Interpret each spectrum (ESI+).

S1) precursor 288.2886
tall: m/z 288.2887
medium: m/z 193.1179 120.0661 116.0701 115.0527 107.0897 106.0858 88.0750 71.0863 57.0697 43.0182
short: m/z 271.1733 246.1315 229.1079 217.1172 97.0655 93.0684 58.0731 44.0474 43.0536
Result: The ion is C17H38NO2+. Confidence 0.94.
Candidates for C17H34O2 [M+NH4]+, with the chance of each: Methyl hexadecanoate, CCCCCCCCCCCCCCCC(=O)OC, p=0.30; FA 17:0, CCCCCCCCCCCCCCCCC(=O)O, p=0.18; something else, p=0.52
Peak formulas, by exact mass: 288.2887 C17H38NO2+ (precursor); 106.0858 C4H12NO2+; 97.0655 C6H9O+; 88.0750 C4H10NO+; 71.0863 C5H11+; 57.0697 C4H9+; 43.0536 C3H7+; 43.0182 C2H3O+

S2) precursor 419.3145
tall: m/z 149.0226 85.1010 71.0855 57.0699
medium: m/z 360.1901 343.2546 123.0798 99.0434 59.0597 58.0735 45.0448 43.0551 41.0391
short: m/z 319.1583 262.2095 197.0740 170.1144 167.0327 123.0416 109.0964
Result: Formula C26H42O4 ([M+H]+), rings plus double bonds: 6. No structure assigned.
Peak formulas, by exact mass: 149.0226 C8H5O3+; 123.0798 C8H11O+; 99.0434 C5H7O2+; 85.1010 C6H13+; 71.0855 C5H11+; 57.0699 C4H9+; 43.0551 C3H7+; 41.0391 C3H5+

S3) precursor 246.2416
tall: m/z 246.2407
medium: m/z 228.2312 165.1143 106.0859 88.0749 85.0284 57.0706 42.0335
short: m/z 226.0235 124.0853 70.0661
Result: The ion is C14H32NO2+. Class: Fatty Acyls. Confidence 1.00.
Peak formulas, by exact mass: 246.2407 C14H32NO2+ (precursor); 228.2312 C14H30NO+ (loss of H2O); 57.0706 C4H9+

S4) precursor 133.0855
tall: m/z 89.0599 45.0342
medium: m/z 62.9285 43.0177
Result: The ion is C6H13O3+. Confidence 1.00.
Candidates for C6H12O3 [M+H]+, with the chance of each: 9-Crown-3, C1COCCOCCO1, p=0.22; Paraldehyde, CC1OC(C)OC(C)O1, p=0.17; something else, p=0.61
Peak formulas, by exact mass: 89.0599 C4H9O2+ (loss of C2H4O); 45.0342 C2H5O+ (loss of C4H8O2); 43.0177 C2H3O+ (loss of C4H10O2)

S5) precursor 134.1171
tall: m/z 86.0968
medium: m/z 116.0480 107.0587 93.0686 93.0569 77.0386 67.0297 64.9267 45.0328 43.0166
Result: Likely formula C6H15NO2 ([M+H]+, ion C6H16NO2+). Confidence 0.92.
Peak formulas, by exact mass: 86.0968 C5H12N+ (loss of CH4O2); 45.0328 C2H5O+ (loss of C4H11NO)

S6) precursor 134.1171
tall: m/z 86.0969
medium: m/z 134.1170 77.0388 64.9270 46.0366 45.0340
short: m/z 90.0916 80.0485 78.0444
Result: Likely formula C6H15NO2 ([M+H]+, ion C6H16NO2+). Confidence 0.90.
Peak formulas, by exact mass: 134.1170 C6H16NO2+ (precursor); 90.0916 C4H12NO+ (loss of C2H4O); 86.0969 C5H12N+ (loss of CH4O2); 45.0340 C2H5O+ (loss of C4H11NO)

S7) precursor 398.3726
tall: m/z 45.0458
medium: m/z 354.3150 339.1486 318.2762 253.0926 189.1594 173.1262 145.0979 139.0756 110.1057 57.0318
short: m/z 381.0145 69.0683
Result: No annotation.

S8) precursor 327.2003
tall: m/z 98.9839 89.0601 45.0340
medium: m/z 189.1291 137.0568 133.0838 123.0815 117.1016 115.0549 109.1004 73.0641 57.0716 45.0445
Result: [M+H]+ of C14H30O8: heptaethylene glycol, OCCOCCOCCOCCOCCOCCOCCO. Confidence 0.91.
Candidates for C14H30O8 [M+H]+, with the chance of each: heptaethylene glycol, OCCOCCOCCOCCOCCOCCOCCO, p=0.91; something else, p=0.09
Peak formulas, by exact mass: 115.0549 C9H7+; 109.1004 C8H13+; 89.0601 C4H9O2+; 73.0641 C4H9O+; 45.0340 C2H5O+

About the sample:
Sample origin: Homo sapiens
Instrument: 6545 Q-TOF LC/MS
Study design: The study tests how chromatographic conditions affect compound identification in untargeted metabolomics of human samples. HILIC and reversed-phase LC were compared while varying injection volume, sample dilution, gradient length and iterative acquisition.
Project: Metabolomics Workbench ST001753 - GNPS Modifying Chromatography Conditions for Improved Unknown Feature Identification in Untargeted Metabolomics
